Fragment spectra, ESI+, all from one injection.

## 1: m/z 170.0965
Mz 92.0501 Int 12 (C6H6N+ loss of C6H6),
Mz 93.0579 Int 14 (C6H7N+•),
Mz 114.1284 Int 8,
Mz 118.0416 Int 2,
Mz 170.0964 Int 100 (C12H12N+ (precursor))
Interpretation: Composition C12H12N+; not identified further. Estimated probability 1.00. Retention 751 s.

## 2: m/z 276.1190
Mz 72.0449 Int 16 (C3H6NO+),
Mz 73.0291 Int 100 (C3H5O2+),
Mz 80.9483 Int 5,
Mz 90.0554 Int 18 (C3H8NO2+),
Mz 138.9807 Int 6,
Mz 204.0983 Int 9 (C7H14N3O4+ loss of C3H4O2),
Mz 230.1128 Int 6,
Mz 230.9158 Int 5,
Mz 276.1189 Int 78 (C10H18N3O6+ (precursor))
Interpretation: Composition C10H18N3O6+; not identified further. Estimated probability 0.96. Retention 750 s.

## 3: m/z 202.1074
Mz 73.0290 Int 100 (C3H5O2+),
Mz 84.0812 Int 3,
Mz 130.0865 Int 46 (C6H12NO2+ loss of C3H4O2),
Mz 156.1020 Int 2,
Mz 202.1074 Int 43 (C9H16NO4+ (precursor))
Interpretation: Composition C9H16NO4+; not identified further. Estimated probability 0.99. Retention 732 s.

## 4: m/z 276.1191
Mz 72.0449 Int 16 (C3H6NO+),
Mz 73.0291 Int 100 (C3H5O2+),
Mz 80.9481 Int 6,
Mz 90.0552 Int 11 (C3H8NO2+),
Mz 97.0411 Int 5,
Mz 168.9241 Int 6,
Mz 204.0972 Int 9,
Mz 224.8213 Int 7,
Mz 276.1189 Int 76 (C10H18N3O6+ (precursor))
Interpretation: Composition C10H18N3O6+; not identified further. Estimated probability 0.96. Retention 727 s.

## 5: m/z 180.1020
Mz 73.0291 Int 100 (C3H5O2+),
Mz 108.0811 Int 85 (C7H10N+ loss of C3H4O2),
Mz 108.9833 Int 6,
Mz 134.0966 Int 8 (C9H12N+ loss of CH2O2),
Mz 160.1898 Int 5,
Mz 180.1018 Int 65 (C10H14NO2+ (precursor))
Interpretation: Composition C10H14NO2+; not identified further. Estimated probability 1.00. Retention 726 s.
Structure candidates for C10H13NO2 [M+H]+, most likely first: 7% 3-hydroxy-N-(4-methylphenyl)propanamide, Cc1ccc(NC(=O)CCO)cc1 | 3% 5-(3-hydroxypropionyl)-2,3-dihydro-1H-pyrrolizine, O=C(CCO)c1ccc2n1CCC2 | 90% something else

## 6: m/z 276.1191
Mz 58.9827 Int 5,
Mz 72.0450 Int 11 (C3H6NO+),
Mz 73.0291 Int 100 (C3H5O2+),
Mz 80.9484 Int 9,
Mz 90.0554 Int 10 (C3H8NO2+),
Mz 204.0980 Int 13 (C7H14N3O4+ loss of C3H4O2),
Mz 230.1129 Int 5,
Mz 276.1192 Int 82 (C10H18N3O6+ (precursor))
Interpretation: Composition C10H18N3O6+; not identified further. Estimated probability 0.96. Retention 733 s.

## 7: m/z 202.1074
Mz 73.0291 Int 100 (C3H5O2+),
Mz 84.0814 Int 3,
Mz 130.0864 Int 45 (C6H12NO2+ loss of C3H4O2),
Mz 156.1018 Int 2,
Mz 202.1075 Int 44 (C9H16NO4+ (precursor))
Interpretation: Composition C9H16NO4+; not identified further. Estimated probability 0.99. Retention 738 s.

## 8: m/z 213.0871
Mz 73.0291 Int 100 (C3H5O2+),
Mz 128.0629 Int 6,
Mz 141.0658 Int 77 (C6H9N2O2+ loss of C3H4O2),
Mz 213.0874 Int 61 (C9H13N2O4+ (precursor))
Interpretation: Ion C9H13N2O4+, likely [M+H]+ of C9H12N2O4; structure open. Estimated probability 0.92. Retention 730 s.

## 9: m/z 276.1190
Mz 72.0450 Int 15 (C3H6NO+),
Mz 73.0290 Int 100 (C3H5O2+),
Mz 90.0552 Int 13 (C3H8NO2+),
Mz 204.0989 Int 5 (C7H14N3O4+ loss of C3H4O2),
Mz 230.1143 Int 5 (C9H16N3O4+ loss of CH2O2),
Mz 243.2730 Int 4,
Mz 276.1191 Int 69 (C10H18N3O6+ (precursor))
Interpretation: Composition C10H18N3O6+; not identified further. Estimated probability 0.96. Retention 744 s.

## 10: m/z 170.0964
Mz 92.0500 Int 14 (C6H6N+ loss of C6H6),
Mz 93.0576 Int 11 (C6H7N+•),
Mz 107.9555 Int 2,
Mz 114.1279 Int 7,
Mz 126.0799 Int 2,
Mz 170.0965 Int 100 (C12H12N+ (precursor))
Interpretation: Composition C12H12N+; not identified further. Class: Benzene and substituted derivatives. Estimated probability 1.00. Retention 740 s.

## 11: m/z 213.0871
Mz 55.0114 Int 5,
Mz 73.0291 Int 100 (C3H5O2+),
Mz 141.0659 Int 76 (C6H9N2O2+ loss of C3H4O2),
Mz 163.1440 Int 6,
Mz 213.0876 Int 46 (C9H13N2O4+ (precursor))
Interpretation: Ion C9H13N2O4+, likely [M+H]+ of C9H12N2O4; structure open. Estimated probability 0.94. Retention 742 s.

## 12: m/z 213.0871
Mz 73.0290 Int 100 (C3H5O2+),
Mz 137.8858 Int 5,
Mz 141.0658 Int 77 (C6H9N2O2+ loss of C3H4O2),
Mz 152.0145 Int 4,
Mz 213.0871 Int 39 (C9H13N2O4+ (precursor))
Interpretation: Ion C9H13N2O4+, likely [M+H]+ of C9H12N2O4; structure open. Estimated probability 0.90. Retention 748 s.

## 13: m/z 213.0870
Mz 73.0290 Int 100 (C3H5O2+),
Mz 85.1091 Int 5,
Mz 141.0659 Int 71 (C6H9N2O2+ loss of C3H4O2),
Mz 156.0659 Int 4 (C7H10NO3+ loss of C2H3NO),
Mz 213.0869 Int 42 (C9H13N2O4+ (precursor))
Interpretation: Ion C9H13N2O4+, likely [M+H]+ of C9H12N2O4; structure open. Estimated probability 0.91. Retention 723 s.

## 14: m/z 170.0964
Mz 57.0452 Int 2,
Mz 92.0500 Int 12 (C6H6N+ loss of C6H6),
Mz 93.0578 Int 13 (C6H7N+•),
Mz 112.1209 Int 2,
Mz 114.1281 Int 6,
Mz 170.0965 Int 100 (C12H12N+ (precursor))
Interpretation: Composition C12H12N+; not identified further. Estimated probability 1.00. Retention 746 s.

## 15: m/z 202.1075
Mz 73.0290 Int 100 (C3H5O2+),
Mz 84.0813 Int 3,
Mz 130.0864 Int 45 (C6H12NO2+ loss of C3H4O2),
Mz 202.1073 Int 42 (C9H16NO4+ (precursor))
Interpretation: Composition C9H16NO4+; not identified further. Estimated probability 0.99. Retention 727 s.

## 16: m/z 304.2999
Mz 57.0706 Int 6 (C4H9+),
Mz 58.0660 Int 5 (C3H8N+),
Mz 62.9824 Int 3,
Mz 71.0860 Int 3 (C5H11+),
Mz 76.0729 Int 1,
Mz 80.0501 Int 37 (C5H6N+),
Mz 80.9483 Int 4,
Mz 85.1018 Int 2 (C6H13+),
Mz 90.9771 Int 3,
Mz 91.0547 Int 11 (C7H7+),
Mz 129.9879 Int 3,
Mz 212.2371 Int 5 (C14H30N+ loss of C7H8),
Mz 218.9473 Int 6,
Mz 304.2998 Int 100 (C21H38N+ (precursor))
Interpretation: [M]+ of C21H38N: Cetylpyridinium, CCCCCCCCCCCCCCCC[n+]1ccccc1, or an isomer much like it. Estimated probability 0.90. Retention 723 s.
Structure candidates for C21H38N [M]+, most likely first: 90% Cetylpyridinium, CCCCCCCCCCCCCCCC[n+]1ccccc1 | 10% something else

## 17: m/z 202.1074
Mz 73.0290 Int 100 (C3H5O2+),
Mz 84.0813 Int 3,
Mz 130.0864 Int 46 (C6H12NO2+ loss of C3H4O2),
Mz 156.1019 Int 2,
Mz 202.1074 Int 41 (C9H16NO4+ (precursor))
Interpretation: Composition C9H16NO4+; not identified further. Class: Carboxylic acids and derivatives. Estimated probability 0.99. Retention 748 s.

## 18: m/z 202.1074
Mz 73.0291 Int 100 (C3H5O2+),
Mz 84.0812 Int 3,
Mz 130.0864 Int 43 (C6H12NO2+ loss of C3H4O2),
Mz 156.1023 Int 3,
Mz 202.1074 Int 41 (C9H16NO4+ (precursor))
Interpretation: Composition C9H16NO4+; not identified further. Estimated probability 0.99. Retention 743 s.

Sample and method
Source given for the study: environmental samples
Acquired on: Q Exactive
Preparation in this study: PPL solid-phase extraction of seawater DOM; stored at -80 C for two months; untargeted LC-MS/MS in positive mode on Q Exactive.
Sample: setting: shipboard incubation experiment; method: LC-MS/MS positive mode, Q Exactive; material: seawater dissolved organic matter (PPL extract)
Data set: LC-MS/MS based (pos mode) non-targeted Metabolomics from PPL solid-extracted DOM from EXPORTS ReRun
Keywords: dom, EXPORTS, Marine Metabolomics
